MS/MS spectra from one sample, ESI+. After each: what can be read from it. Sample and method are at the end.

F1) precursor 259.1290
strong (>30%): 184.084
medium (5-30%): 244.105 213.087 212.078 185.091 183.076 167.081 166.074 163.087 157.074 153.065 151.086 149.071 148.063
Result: Assigned ions: 213.087 C9H13N2O4+, 185.091 C8H13N2O3+, 183.076 C8H11N2O3+, 153.065 C7H9N2O2+. Ion C11H19N2O5+, likely [M+H]+ of C11H18N2O5; structure open. Estimated probability 0.95. Retention 0.8 min.

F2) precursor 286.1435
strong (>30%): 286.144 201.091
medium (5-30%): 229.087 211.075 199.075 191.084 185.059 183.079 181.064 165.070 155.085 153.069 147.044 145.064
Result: Main product ions: 211.075 C14H11O2+, 201.091 C13H13O2+, 155.085 C12H11+. The ion is C17H20NO3+. Likely class: Morphinans. Estimated probability 1.00. Retention 1.3 min.

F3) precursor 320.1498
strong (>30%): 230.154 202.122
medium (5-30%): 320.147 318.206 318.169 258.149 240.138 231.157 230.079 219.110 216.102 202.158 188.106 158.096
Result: Assigned ions: 230.154 C15H20NO+, 202.122 C13H16NO+. Best ion formula, uncertain: C17H22NO5+. Estimated probability 0.60. Retention 2.2 min.

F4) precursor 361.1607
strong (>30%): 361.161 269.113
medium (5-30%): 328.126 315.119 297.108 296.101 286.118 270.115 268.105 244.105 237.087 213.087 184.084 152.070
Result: Peaks explained: 297.108 C13H17N2O6+, 269.113 C12H17N2O5+, 152.070 C8H10NO2+. Ion C15H25N2O8+, likely [M+H]+ of C15H24N2O8; structure open. Estimated probability 0.95. Retention 1.1 min.

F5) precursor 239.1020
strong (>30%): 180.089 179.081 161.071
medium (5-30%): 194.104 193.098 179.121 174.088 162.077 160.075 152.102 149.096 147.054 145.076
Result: Peaks explained: 179.081 C9H11N2O2+, 161.071 C9H9N2O+. Ion C11H15N2O4+, likely [M+H]+ of C11H14N2O4; structure open. Estimated probability 0.91. Retention 3.3 min.

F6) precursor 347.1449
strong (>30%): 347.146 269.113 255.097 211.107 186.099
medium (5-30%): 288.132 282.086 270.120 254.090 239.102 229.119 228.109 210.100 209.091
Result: Fragment formulas: 269.113 C12H17N2O5+, 255.097 C11H15N2O5+, 239.102 C11H15N2O4+, 211.107 C10H15N2O3+, 209.091 C10H13N2O3+. Ion C14H23N2O8+, likely [M+H]+ of C14H22N2O8; structure open. Estimated probability 0.97. Retention 0.8 min.

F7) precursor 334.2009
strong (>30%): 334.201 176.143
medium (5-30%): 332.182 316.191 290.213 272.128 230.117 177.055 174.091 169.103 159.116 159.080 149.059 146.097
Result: Fragment formulas: 316.191 C19H26NO3+, 177.055 C10H9O3+, 176.143 C12H18N+. Ion C19H28NO4+, likely [M+H]+ of C19H27NO4; structure open. Estimated probability 0.85. Retention 2.8 min.
Possible structures for C19H27NO4 [M+H]+ (probability): Drotebanol, COc1ccc2c(c1OC)C13CCN(C)C(C2)C1(O)CCC(O)C3 0.16 | OCC1=CC(N2CCCCCC2c2ccccc2)C(O)C(O)C1O 0.04 | C=C1CC(O)C2C(OC(=O)C2N2CCCCC2)C2C(C)C(=O)CC12 0.04 | something else 0.76

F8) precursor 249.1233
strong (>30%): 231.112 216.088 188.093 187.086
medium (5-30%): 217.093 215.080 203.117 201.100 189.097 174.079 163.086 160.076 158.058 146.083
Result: Assigned ions: 231.112 C13H15N2O2+, 215.080 C12H11N2O2+, 203.117 C12H15N2O+, 187.086 C11H11N2O+, 163.086 C9H11N2O+, 160.076 C10H10NO+. Ion C13H17N2O3+, likely [M+H]+ of C13H16N2O3; structure open. Estimated probability 0.97. Retention 2.1 min.
Possible structures for C13H16N2O3 [M+H]+ (probability): Cc1c(CO)c2c(n1C)C(=O)C=C(N(C)C)C2=O 0.18 | something else 0.82

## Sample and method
Source: Synechococcus sp.
Acquired on: maXis
Method: positive mode, MS2, maXis
Extract: PPL solid phase extract in 50% methanol
Material: seawater DOM plus 15 ug algae extract (medium algae proportion)
Data set: DOM LCMS Interlab Ring Trial - Lab 10
